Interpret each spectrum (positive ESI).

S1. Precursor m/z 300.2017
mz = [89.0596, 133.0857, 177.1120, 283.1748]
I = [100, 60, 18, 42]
ann = ["C4H9O2+ from *CCOCCO", "C6H13O3+ from *CCOCCOCCO", "", "C12H27O7+ (loss of NH3)"]
[M+NH4]+ of C12H26O7: Hexaethylene glycol, OCCOCCOCCOCCOCCOCCO. Class: Organooxygen compounds. Retention 2.9 min.
Possible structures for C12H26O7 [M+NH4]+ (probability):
- 0.95 Hexaethylene glycol, OCCOCCOCCOCCOCCOCCO
- 0.05 other

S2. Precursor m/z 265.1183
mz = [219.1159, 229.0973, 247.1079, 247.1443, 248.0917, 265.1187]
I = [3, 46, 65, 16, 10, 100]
ann = ["", "C13H13N2O2+ (loss of 2 H2O)", "C13H15N2O3+ (loss of H2O)", "", "C13H14NO4+ (loss of NH3)", "C13H17N2O4+ precursor"]
Composition C13H17N2O4+; not identified further. Retention 2.9 min.

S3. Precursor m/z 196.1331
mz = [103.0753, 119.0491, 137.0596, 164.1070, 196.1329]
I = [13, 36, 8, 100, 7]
ann = ["C5H11O2+ (loss of C6H7N)", "C8H7O+ (loss of C3H11NO)", "C8H9O2+ (loss of C3H9N)", "C10H14NO+ (loss of CH4O)", "C11H18NO2+ precursor"]
Composition C11H18NO2+; not identified further. Retention 2.9 min.

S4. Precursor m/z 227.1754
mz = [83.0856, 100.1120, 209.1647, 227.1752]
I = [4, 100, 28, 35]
ann = ["C6H11+", "C6H14N+", "C12H21N2O+ (loss of H2O)", "C12H23N2O2+ precursor"]
Composition C12H23N2O2+; not identified further. Retention 2.9 min.

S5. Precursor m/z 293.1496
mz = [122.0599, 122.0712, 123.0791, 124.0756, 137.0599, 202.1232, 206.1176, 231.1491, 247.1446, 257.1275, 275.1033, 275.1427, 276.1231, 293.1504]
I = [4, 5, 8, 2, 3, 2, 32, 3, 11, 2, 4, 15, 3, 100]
ann = ["C7H8NO+", "", "", "C7H10NO+", "C8H9O2+", "C13H16NO+ (loss of C2H5NO3)", "C12H16NO2+ (loss of C3H5NO2)", "C14H19N2O+ (loss of CH2O3)", "C14H19N2O2+ (loss of CH2O2)", "C15H17N2O2+ (loss of 2 H2O)", "", "", "C15H18NO4+ (loss of NH3)", "C15H21N2O4+ precursor"]
Composition C15H21N2O4+; not identified further. Retention 2.9 min.
Possible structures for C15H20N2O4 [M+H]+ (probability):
- 0.06 Epiderstatin, CC1CC(C)C(O)=NC1=CC(=O)CC1CC(=O)N=C(O)C1
- 0.05 Bripiodionen, CC(C)C1OC(=C2C(=O)C(CC(N)=O)N=C2O)C=CC1C
- 0.89 other

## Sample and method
Source given for the study: environmental samples
MS platform: Q Exactive
Preparation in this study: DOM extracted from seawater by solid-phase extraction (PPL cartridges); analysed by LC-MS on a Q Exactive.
Run details: extract: solid-phase extraction (PPL); setting: coral reef; material: coral reef seawater dissolved organic matter; method: Q Exactive LC-MS
Dataset: DOM - Curacao Coral Reef
Accession: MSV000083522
